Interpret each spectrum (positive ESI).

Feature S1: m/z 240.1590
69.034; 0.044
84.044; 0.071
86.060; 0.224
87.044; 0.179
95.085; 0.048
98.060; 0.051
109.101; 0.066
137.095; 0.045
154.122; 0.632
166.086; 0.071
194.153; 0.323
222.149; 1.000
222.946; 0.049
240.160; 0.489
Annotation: Ion C13H22NO3+, likely [M+H]+ of C13H21NO3; structure open. RT = 3.6 min.
Peak formulas, by exact mass: 69.034 C4H5O+ (C9H17NO2 lost) | 84.044 C4H6NO+ (C9H16O2 lost) | 86.060 C4H8NO+ (C9H14O2 lost) | 87.044 C4H7O2+ (C9H15NO lost) | 95.085 C7H11+ (C6H11NO3 lost) | 98.060 C5H8NO+ (C8H14O2 lost) | 109.101 C8H13+ (C5H9NO3 lost) | 137.095 C9H13O+ (C4H9NO2 lost) | 154.122 C9H16NO+ (C4H6O2 lost) | 166.086 C9H12NO2+ (C4H10O lost) | 194.153 C12H20NO+ (CH2O2 lost) | 222.149 C13H20NO2+ (H2O lost) | 240.160 precursor

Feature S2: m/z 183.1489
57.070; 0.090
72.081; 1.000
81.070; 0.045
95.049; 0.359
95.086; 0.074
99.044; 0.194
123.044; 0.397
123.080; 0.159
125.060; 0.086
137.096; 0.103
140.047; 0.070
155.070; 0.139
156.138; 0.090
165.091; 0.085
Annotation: Ion C10H19N2O+, likely [M+H]+ of C10H18N2O; structure open. RT = 3.4 min.
Peak formulas, by exact mass: 57.070 C4H9+ (C6H10N2O lost) | 72.081 C4H10N+ (C6H9NO lost) | 81.070 C6H9+ (C4H10N2O lost) | 95.049 C6H7O+ (C4H12N2 lost) | 95.086 C7H11+ (C3H8N2O lost) | 123.080 C8H11O+ (C2H8N2 lost) | 137.096 C9H13O+ (CH6N2 lost) | 156.138 C9H18NO+ (HCN lost)

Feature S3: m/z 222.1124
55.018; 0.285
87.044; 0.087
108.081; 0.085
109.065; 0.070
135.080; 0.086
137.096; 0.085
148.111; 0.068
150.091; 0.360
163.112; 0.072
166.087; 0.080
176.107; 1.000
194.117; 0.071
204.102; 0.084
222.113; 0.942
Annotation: The ion is C12H16NO3+. RT = 3.6 min.
Peak formulas, by exact mass: 55.018 C3H3O+ (C9H13NO2 lost) | 87.044 C4H7O2+ (C8H9NO lost) | 108.081 C7H10N+ (C5H6O3 lost) | 109.065 C7H9O+ (C5H7NO2 lost) | 135.080 C9H11O+ (C3H5NO2 lost) | 137.096 C9H13O+ (C3H3NO2 lost) | 148.111 C10H14N+ (C2H2O3 lost) | 150.091 C9H12NO+ (C3H4O2 lost) | 163.112 C11H15O+ (CHNO2 lost) | 166.087 C9H12NO2+ (C3H4O lost) | 176.107 C11H14NO+ (CH2O2 lost) | 194.117 C11H16NO2+ (CO lost) | 204.102 C12H14NO2+ (H2O lost) | 222.113 precursor

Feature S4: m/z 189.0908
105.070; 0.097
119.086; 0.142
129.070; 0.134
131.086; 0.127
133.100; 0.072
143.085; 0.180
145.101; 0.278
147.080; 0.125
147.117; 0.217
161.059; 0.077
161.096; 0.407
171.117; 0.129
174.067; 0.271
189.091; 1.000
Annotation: The ion is C12H13O2+. RT = 2.8 min.
Peak formulas, by exact mass: 105.070 C8H9+ (C4H4O2 lost) | 119.086 C9H11+ (C3H2O2 lost) | 129.070 C10H9+ (C2H4O2 lost) | 131.086 C10H11+ (C2H2O2 lost) | 133.100 C10H13+ (C2O2 lost) | 143.085 C11H11+ (CH2O2 lost) | 145.101 C11H13+ (CO2 lost) | 147.080 C10H11O+ (C2H2O lost) | 161.059 C10H9O2+ (C2H4 lost) | 161.096 C11H13O+ (CO lost) | 174.067 C11H10O2+• | 189.091 precursor

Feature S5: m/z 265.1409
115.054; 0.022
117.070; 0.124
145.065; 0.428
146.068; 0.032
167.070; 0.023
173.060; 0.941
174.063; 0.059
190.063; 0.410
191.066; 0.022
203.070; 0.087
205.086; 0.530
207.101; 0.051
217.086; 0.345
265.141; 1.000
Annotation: Unknown. RT = 3.2 min

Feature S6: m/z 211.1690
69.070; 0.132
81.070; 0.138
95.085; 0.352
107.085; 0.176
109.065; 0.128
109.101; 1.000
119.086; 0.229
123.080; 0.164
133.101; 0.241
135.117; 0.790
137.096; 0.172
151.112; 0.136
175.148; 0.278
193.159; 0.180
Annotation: Ion C13H23O2+, likely [M+H]+ of C13H22O2; structure open. RT = 3.2 min.
Peak formulas, by exact mass: 69.070 C5H9+ (C8H14O2 lost) | 81.070 C6H9+ (C7H14O2 lost) | 95.085 C7H11+ (C6H12O2 lost) | 107.085 C8H11+ (C5H12O2 lost) | 109.065 C7H9O+ (C6H14O lost) | 109.101 C8H13+ (C5H10O2 lost) | 123.080 C8H11O+ (C5H12O lost) | 133.101 C10H13+ (C3H10O2 lost) | 135.117 C10H15+ (C3H8O2 lost) | 137.096 C9H13O+ (C4H10O lost) | 151.112 C10H15O+ (C3H8O lost) | 175.148 C13H19+ (2 H2O lost) | 193.159 C13H21O+ (H2O lost)

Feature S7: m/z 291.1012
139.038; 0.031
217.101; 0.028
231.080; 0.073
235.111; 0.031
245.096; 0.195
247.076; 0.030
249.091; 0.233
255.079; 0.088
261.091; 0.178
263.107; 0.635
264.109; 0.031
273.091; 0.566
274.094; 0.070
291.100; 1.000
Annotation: The ion is C19H15O3+. RT = 2.8 min.
Peak formulas, by exact mass: 139.038 C7H7O3+ (C12H8 lost) | 217.101 C17H13+ (C2H2O3 lost) | 231.080 C17H11O+ (C2H4O2 lost) | 235.111 C17H15O+ (C2O2 lost) | 245.096 C18H13O+ (CH2O2 lost) | 247.076 C17H11O2+ (C2H4O lost) | 249.091 C17H13O2+ (C2H2O lost) | 255.079 C19H11O+ (2 H2O lost) | 261.091 C18H13O2+ (CH2O lost) | 263.107 C18H15O2+ (CO lost) | 273.091 C19H13O2+ (H2O lost) | 291.100 precursor

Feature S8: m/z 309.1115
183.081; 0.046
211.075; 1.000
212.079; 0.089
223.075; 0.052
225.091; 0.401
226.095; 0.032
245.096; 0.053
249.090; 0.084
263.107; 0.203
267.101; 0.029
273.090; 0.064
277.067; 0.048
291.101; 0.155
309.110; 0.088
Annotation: The ion is C19H17O4+. RT = 2.8 min.
Peak formulas, by exact mass: 183.081 C13H11O+ (C6H6O3 lost) | 211.075 C14H11O2+ (C5H6O2 lost) | 223.075 C15H11O2+ (C4H6O2 lost) | 225.091 C15H13O2+ (C4H4O2 lost) | 245.096 C18H13O+ (CH2O2 + H2O lost) | 249.090 C17H13O2+ (C2H4O2 lost) | 263.107 C18H15O2+ (CH2O2 lost) | 273.090 C19H13O2+ (2 H2O lost) | 291.101 C19H15O3+ (H2O lost) | 309.110 precursor

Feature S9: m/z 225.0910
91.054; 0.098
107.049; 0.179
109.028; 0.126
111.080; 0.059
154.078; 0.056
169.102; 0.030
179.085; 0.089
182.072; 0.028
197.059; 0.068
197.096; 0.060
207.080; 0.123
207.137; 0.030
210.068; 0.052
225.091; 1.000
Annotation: The ion is C15H13O2+. RT = 3.5 min.
Peak formulas, by exact mass: 91.054 C7H7+ (C8H6O2 lost) | 107.049 C7H7O+ (C8H6O lost) | 109.028 C6H5O2+ (C9H8 lost) | 154.078 C12H10+• | 169.102 C13H13+ (C2O2 lost) | 179.085 C14H11+ (CH2O2 lost) | 182.072 C13H10O+• | 197.059 C13H9O2+ (C2H4 lost) | 197.096 C14H13O+ (CO lost) | 207.080 C15H11O+ (H2O lost) | 210.068 C14H10O2+• | 225.091 precursor

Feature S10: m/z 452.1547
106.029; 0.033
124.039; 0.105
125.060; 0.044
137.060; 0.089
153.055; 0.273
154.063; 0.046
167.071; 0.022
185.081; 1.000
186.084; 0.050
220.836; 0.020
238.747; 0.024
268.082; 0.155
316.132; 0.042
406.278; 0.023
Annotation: Ion C21H26NO10+, likely [M+H]+ of C21H25NO10; structure open. RT = 3.1 min.
Ranked candidates for C21H25NO10 [M+H]+: 0.22 COc1cc(OC2OC(COC(=O)c3cccnc3)C(O)C(O)C2O)cc(OC)c1OC (in silico) | 0.78 none of these
Peak formulas, by exact mass: 124.039 C6H6NO2+ | 125.060 C7H9O2+ | 137.060 C8H9O2+ | 153.055 C8H9O3+ | 185.081 C9H13O4+ | 268.082 C12H14NO6+ (C9H12O4 lost)

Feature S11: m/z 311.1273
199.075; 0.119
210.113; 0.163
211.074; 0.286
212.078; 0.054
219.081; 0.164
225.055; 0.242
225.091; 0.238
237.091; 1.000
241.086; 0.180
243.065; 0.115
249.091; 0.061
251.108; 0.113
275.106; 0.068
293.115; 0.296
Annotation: The ion is C19H19O4+. RT = 3.2 min.
Peak formulas, by exact mass: 199.075 C13H11O2+ (C6H8O2 lost) | 211.074 C14H11O2+ (C5H8O2 lost) | 219.081 C16H11O+ (C3H8O3 lost) | 225.055 C14H9O3+ (C5H10O lost) | 225.091 C15H13O2+ (C4H6O2 lost) | 237.091 C16H13O2+ (C3H6O2 lost) | 241.086 C15H13O3+ (C4H6O lost) | 243.065 C14H11O4+ (C5H8 lost) | 249.091 C17H13O2+ (C2H6O2 lost) | 275.106 C19H15O2+ (2 H2O lost)

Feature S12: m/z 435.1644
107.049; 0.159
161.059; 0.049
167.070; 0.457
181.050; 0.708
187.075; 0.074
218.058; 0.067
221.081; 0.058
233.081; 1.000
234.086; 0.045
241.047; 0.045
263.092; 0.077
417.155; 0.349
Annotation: Ion C22H27O9+, likely [M+H]+ of C22H26O9; structure open. Likely class: Furanoid lignans. RT = 3.0 min.
Ranked candidates for C22H26O9 [M+H]+: 0.45 Ciwujiatone, COc1cc(C(=O)C2COC(c3cc(OC)c(O)c(OC)c3)C2CO)cc(OC)c1O | 0.03 COc1cc(C2OCC3C2COC3(O)c2cc(OC)c(O)c(OC)c2)cc(OC)c1O (in silico) | 0.52 none of these
Peak formulas, by exact mass: 107.049 C7H7O+ | 167.070 C9H11O3+ | 181.050 C9H9O4+ | 187.075 C12H11O2+ | 221.081 C12H13O4+ | 233.081 C13H13O4+ | 263.092 C14H15O5+ (C8H12O4 lost) | 417.155 C22H25O8+ (H2O lost)

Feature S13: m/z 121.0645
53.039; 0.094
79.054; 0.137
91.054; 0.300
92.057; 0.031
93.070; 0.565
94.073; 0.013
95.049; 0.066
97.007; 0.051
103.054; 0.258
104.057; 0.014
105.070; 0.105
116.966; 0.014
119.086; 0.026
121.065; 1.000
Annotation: The ion is C8H9O+. Likely class: Benzene and substituted derivatives. RT = 3.3 min.
Peak formulas, by exact mass: 53.039 C4H5+ (C4H4O lost) | 79.054 C6H7+ (C2H2O lost) | 91.054 C7H7+ (CH2O lost) | 93.070 C7H9+ (CO lost) | 95.049 C6H7O+ (C2H2 lost) | 103.054 C8H7+ (H2O lost) | 121.065 precursor

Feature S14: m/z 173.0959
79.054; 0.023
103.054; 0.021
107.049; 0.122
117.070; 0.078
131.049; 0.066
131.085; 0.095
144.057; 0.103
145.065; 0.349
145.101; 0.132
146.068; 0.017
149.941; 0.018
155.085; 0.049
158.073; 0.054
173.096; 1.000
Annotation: The ion is C12H13O+. RT = 3.3 min.
Peak formulas, by exact mass: 79.054 C6H7+ (C6H6O lost) | 103.054 C8H7+ (C4H6O lost) | 107.049 C7H7O+ (C5H6 lost) | 117.070 C9H9+ (C3H4O lost) | 131.049 C9H7O+ (C3H6 lost) | 131.085 C10H11+ (C2H2O lost) | 144.057 C10H8O+• | 145.065 C10H9O+ (C2H4 lost) | 145.101 C11H13+ (CO lost) | 155.085 C12H11+ (H2O lost) | 158.073 C11H10O+• | 173.096 precursor

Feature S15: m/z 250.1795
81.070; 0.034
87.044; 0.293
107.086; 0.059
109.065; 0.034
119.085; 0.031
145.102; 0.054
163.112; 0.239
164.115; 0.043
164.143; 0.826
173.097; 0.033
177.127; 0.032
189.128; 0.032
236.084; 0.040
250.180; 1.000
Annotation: The ion is C15H24NO2+. RT = 3.4 min.
Peak formulas, by exact mass: 81.070 C6H9+ (C9H15NO2 lost) | 87.044 C4H7O2+ (C11H17N lost) | 107.086 C8H11+ (C7H13NO2 lost) | 109.065 C7H9O+ (C8H15NO lost) | 145.102 C11H13+ (C4H11NO2 lost) | 163.112 C11H15O+ (C4H9NO lost) | 164.143 C11H18N+ (C4H6O2 lost) | 250.180 precursor

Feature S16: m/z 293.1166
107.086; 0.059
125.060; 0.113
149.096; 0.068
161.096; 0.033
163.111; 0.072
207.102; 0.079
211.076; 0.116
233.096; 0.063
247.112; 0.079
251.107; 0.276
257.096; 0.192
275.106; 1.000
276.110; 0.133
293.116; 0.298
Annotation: The ion is C19H17O3+. RT = 3.3 min.
Peak formulas, by exact mass: 107.086 C8H11+ (C11H6O3 lost) | 125.060 C7H9O2+ (C12H8O lost) | 211.076 C14H11O2+ (C5H6O lost) | 233.096 C17H13O+ (C2H4O2 lost) | 247.112 C18H15O+ (CH2O2 lost) | 251.107 C17H15O2+ (C2H2O lost) | 257.096 C19H13O+ (2 H2O lost) | 275.106 C19H15O2+ (H2O lost) | 293.116 precursor

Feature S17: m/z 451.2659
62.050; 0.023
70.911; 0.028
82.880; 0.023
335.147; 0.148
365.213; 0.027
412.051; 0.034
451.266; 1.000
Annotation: Unassigned. RT = 3.7 min

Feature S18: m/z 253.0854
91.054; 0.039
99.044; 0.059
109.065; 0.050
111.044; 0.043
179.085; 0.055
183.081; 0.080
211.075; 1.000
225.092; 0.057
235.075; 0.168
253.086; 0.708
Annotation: The ion is C16H13O3+. RT = 3.4 min.
Peak formulas, by exact mass: 99.044 C5H7O2+ (C11H6O lost) | 111.044 C6H7O2+ (C10H6O lost) | 179.085 C14H11+ (C2H2O3 lost) | 183.081 C13H11O+ (C3H2O2 lost) | 211.075 C14H11O2+ (C2H2O lost) | 225.092 C15H13O2+ (CO lost) | 235.075 C16H11O2+ (H2O lost) | 253.086 precursor

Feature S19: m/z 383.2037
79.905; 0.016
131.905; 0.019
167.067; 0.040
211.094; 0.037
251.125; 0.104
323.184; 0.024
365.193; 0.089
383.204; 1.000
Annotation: The ion is C18H32NaO7+. RT = 3.0 min.
Peak formulas, by exact mass: 167.067 C7H12NaO3+ | 211.094 C9H16NaO4+ (C9H16O3 lost) | 251.125 C12H20NaO4+ (C6H12O3 lost) | 323.184 C18H27O5+ (H5NaO2 lost) | 365.193 C18H30NaO6+ (H2O lost) | 383.204 precursor

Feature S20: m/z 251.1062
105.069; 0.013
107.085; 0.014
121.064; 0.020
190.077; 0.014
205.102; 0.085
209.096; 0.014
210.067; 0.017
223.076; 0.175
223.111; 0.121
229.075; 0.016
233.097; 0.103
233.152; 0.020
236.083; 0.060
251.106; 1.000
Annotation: The ion is C17H15O2+. RT = 3.5 min.
Peak formulas, by exact mass: 105.069 C8H9+ (C9H6O2 lost) | 121.064 C8H9O+ (C9H6O lost) | 205.102 C16H13+ (CH2O2 lost) | 209.096 C15H13O+ (C2H2O lost) | 223.076 C15H11O2+ (C2H4 lost) | 223.111 C16H15O+ (CO lost) | 233.097 C17H13O+ (H2O lost) | 236.083 C16H12O2+• | 251.106 precursor

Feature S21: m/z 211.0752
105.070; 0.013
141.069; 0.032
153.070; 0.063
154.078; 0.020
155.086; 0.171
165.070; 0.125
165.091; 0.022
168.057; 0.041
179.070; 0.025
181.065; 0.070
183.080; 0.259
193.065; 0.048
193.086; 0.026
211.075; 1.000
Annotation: The ion is C14H11O2+. RT = 2.8 min.
Peak formulas, by exact mass: 141.069 C11H9+ (C3H2O2 lost) | 153.070 C12H9+ (C2H2O2 lost) | 155.086 C12H11+ (C2O2 lost) | 165.070 C13H9+ (CH2O2 lost) | 168.057 C12H8O+• | 181.065 C13H9O+ (CH2O lost) | 183.080 C13H11O+ (CO lost) | 193.065 C14H9O+ (H2O lost) | 211.075 precursor

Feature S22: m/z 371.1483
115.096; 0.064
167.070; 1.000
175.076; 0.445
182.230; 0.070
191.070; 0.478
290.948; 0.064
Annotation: The ion is C21H23O6+. RT = 3.5 min.
Ranked candidates for C21H24O7 [M+H-H2O]+: 0.14 Simulanol, COc1cc(C2Oc3c(OC)cc(C=CCO)cc3C2CO)cc(OC)c1O | 0.86 none of these
Peak formulas, by exact mass: 167.070 C9H11O3+ | 175.076 C11H11O2+ (C10H12O4 lost) | 191.070 C11H11O3+ (C10H12O3 lost)

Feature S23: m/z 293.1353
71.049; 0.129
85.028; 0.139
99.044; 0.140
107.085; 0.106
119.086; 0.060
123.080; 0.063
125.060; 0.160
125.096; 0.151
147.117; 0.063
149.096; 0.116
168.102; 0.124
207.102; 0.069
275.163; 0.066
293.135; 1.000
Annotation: The ion is C14H22NaO5+. Another ion of the same compound would help confirm this. RT = 3.5 min.
Peak formulas, by exact mass: 71.049 C4H7O+ | 85.028 C4H5O2+ | 99.044 C5H7O2+ (C9H15NaO3 lost) | 107.085 C8H11+ (C6H11NaO5 lost) | 119.086 C9H11+ (C5H11NaO5 lost) | 123.080 C8H11O+ (C6H11NaO4 lost) | 125.060 C7H9O2+ (C7H13NaO3 lost) | 125.096 C8H13O+ (C6H9NaO4 lost) | 147.117 C11H15+ (C3H7NaO5 lost) | 149.096 C10H13O+ (C4H9NaO4 lost) | 207.102 C12H15O3+ (C2H7NaO2 lost) | 293.135 precursor

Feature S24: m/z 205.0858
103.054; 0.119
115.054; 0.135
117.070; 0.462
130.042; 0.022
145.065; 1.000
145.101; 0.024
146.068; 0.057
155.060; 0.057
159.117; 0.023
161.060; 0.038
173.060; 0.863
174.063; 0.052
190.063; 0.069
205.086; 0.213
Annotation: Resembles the [M+H-H2O]+ spectrum of Sinapyl alcohol (COc1cc(C=CCO)cc(OC)c1O, m/z 193.0859); the precursor differs by +C. That gives C12H13O3+. RT = 3.2 min.
Peak formulas, by exact mass: 103.054 C8H7+ (C4H6O3 lost) | 115.054 C9H7+ (C3H6O3 lost) | 117.070 C9H9+ (C3H4O3 lost) | 145.065 C10H9O+ (C2H4O2 lost) | 161.060 C10H9O2+ (C2H4O lost) | 173.060 C11H9O2+ (CH4O lost) | 205.086 precursor

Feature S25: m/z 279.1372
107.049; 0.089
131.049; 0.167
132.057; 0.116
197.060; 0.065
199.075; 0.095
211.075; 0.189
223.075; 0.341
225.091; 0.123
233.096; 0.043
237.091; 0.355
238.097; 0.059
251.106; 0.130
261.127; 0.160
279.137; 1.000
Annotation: The ion is C19H19O2+. RT = 3.4 min.
Peak formulas, by exact mass: 107.049 C7H7O+ (C12H12O lost) | 131.049 C9H7O+ (C10H12O lost) | 132.057 C9H8O+• | 197.060 C13H9O2+ (C6H10 lost) | 199.075 C13H11O2+ (C6H8 lost) | 211.075 C14H11O2+ (C5H8 lost) | 223.075 C15H11O2+ (C4H8 lost) | 225.091 C15H13O2+ (C4H6 lost) | 233.096 C17H13O+ (C2H6O lost) | 237.091 C16H13O2+ (C3H6 lost) | 251.106 C17H15O2+ (C2H4 lost) | 261.127 C19H17O+ (H2O lost) | 279.137 precursor

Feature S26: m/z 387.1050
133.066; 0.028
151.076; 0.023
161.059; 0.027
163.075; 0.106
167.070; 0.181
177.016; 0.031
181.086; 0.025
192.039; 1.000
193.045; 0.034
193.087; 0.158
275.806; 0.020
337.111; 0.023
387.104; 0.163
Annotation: Ion C18H20NaO8+, likely [M+Na]+ of C18H20O8; structure open. RT = 3.2 min.
Peak formulas, by exact mass: 163.075 C10H11O2+ | 167.070 C9H11O3+ | 192.039 C8H9NaO4+• | 193.087 C11H13O3+ (C7H7NaO5 lost) | 387.104 precursor

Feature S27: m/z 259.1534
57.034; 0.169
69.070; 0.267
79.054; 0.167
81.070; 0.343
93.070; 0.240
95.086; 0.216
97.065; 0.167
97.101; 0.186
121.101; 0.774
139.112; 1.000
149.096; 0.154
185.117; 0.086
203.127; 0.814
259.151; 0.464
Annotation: Best ion formula, uncertain: C13H23O5+. RT = 3.5 min.
Ranked candidates for C13H22O5 [M+H]+: 0.22 10-(oxiran-2-ylmethoxy)-10-oxodecanoic acid, O=C(O)CCCCCCCCC(=O)OCC1CO1 | 0.78 none of these
Peak formulas, by exact mass: 57.034 C3H5O+ | 69.070 C5H9+ (C8H14O5 lost) | 79.054 C6H7+ (C7H16O5 lost) | 81.070 C6H9+ (C7H14O5 lost) | 93.070 C7H9+ (C6H14O5 lost) | 95.086 C7H11+ (C6H12O5 lost) | 97.065 C6H9O+ (C7H14O4 lost) | 97.101 C7H13+ (C6H10O5 lost) | 121.101 C9H13+ (C4H10O5 lost) | 139.112 C9H15O+ (C4H8O4 lost) | 149.096 C10H13O+ (C3H10O4 lost) | 185.117 C10H17O3+ (C3H6O2 lost) | 203.127 C10H19O4+ (C3H4O lost)

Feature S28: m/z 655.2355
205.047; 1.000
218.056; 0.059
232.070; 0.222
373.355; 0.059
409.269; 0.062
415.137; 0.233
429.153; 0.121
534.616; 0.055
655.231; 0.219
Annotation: Ion C32H40NaO13+, likely [M+Na]+ of C32H40O13; structure open. RT = 3.5 min.
Ranked candidates for C32H40O13 [M+Na]+: 0.08 COc1cc(C(O)C(CO)Oc2c(OC)cc(C(O)C(CO)Oc3c(OC)cc(C=CCO)cc3OC)cc2OC)ccc1O (in silico) | 0.03 COc1cc(C(O)C(CO)Oc2c(OC)cc(C=CCO)cc2OC)ccc1OC(CO)C(O)c1cc(OC)c(O)c(OC)c1 (in silico) | 0.89 none of these
Peak formulas, by exact mass: 205.047 C9H10NaO4+ | 232.070 C11H13NaO4+• | 415.137 C20H24NaO8+ | 429.153 C23H25O8+ | 655.231 precursor

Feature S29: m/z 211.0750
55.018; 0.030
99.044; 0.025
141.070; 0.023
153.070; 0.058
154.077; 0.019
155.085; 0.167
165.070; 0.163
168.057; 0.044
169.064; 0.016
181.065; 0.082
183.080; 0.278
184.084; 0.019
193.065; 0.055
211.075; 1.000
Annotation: The ion is C14H11O2+. RT = 3.3 min.
Peak formulas, by exact mass: 55.018 C3H3O+ (C11H8O lost) | 141.070 C11H9+ (C3H2O2 lost) | 153.070 C12H9+ (C2H2O2 lost) | 155.085 C12H11+ (C2O2 lost) | 165.070 C13H9+ (CH2O2 lost) | 168.057 C12H8O+• | 169.064 C12H9O+ (C2H2O lost) | 181.065 C13H9O+ (CH2O lost) | 183.080 C13H11O+ (CO lost) | 193.065 C14H9O+ (H2O lost) | 211.075 precursor

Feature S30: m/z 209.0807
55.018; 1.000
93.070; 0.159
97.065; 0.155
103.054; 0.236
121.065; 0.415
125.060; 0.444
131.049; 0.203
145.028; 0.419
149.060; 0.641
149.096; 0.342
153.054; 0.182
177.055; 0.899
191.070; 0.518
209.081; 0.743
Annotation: Level 3: C11H12O4 | [M+H]+ | Sinapaldehyde or isomer | COc1cc(C=CC=O)cc(OC)c1O. RT = 3.2 min.
Peak formulas, by exact mass: 55.018 C3H3O+ (C8H10O3 lost) | 93.070 C7H9+ (C4H4O4 lost) | 103.054 C8H7+ (C3H6O4 lost) | 121.065 C8H9O+ (C3H4O3 lost) | 131.049 C9H7O+ (C2H6O3 lost) | 145.028 C9H5O2+ (C2H8O2 lost) | 149.060 C9H9O2+ (C2H4O2 lost) | 153.054 C8H9O3+ (C3H4O lost) | 177.055 C10H9O3+ (CH4O lost) | 191.070 C11H11O3+ (H2O lost) | 209.081 precursor

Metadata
Sample origin: Homo sapiens
MS platform: Q Exactive
Preparation in this study: Stool extracted with ethanol-water (9:1); reverse-phase C18 LC-MS/MS on a Q Exactive, positive electrospray mode, 5 uL injection.
Time: visit 1
Method: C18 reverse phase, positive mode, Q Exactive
Extract: ethanol-water (9:1)
Treatment: sleep restriction/sleep loss
Material: stool
Data set: ONR Primary - Stool
MassIVE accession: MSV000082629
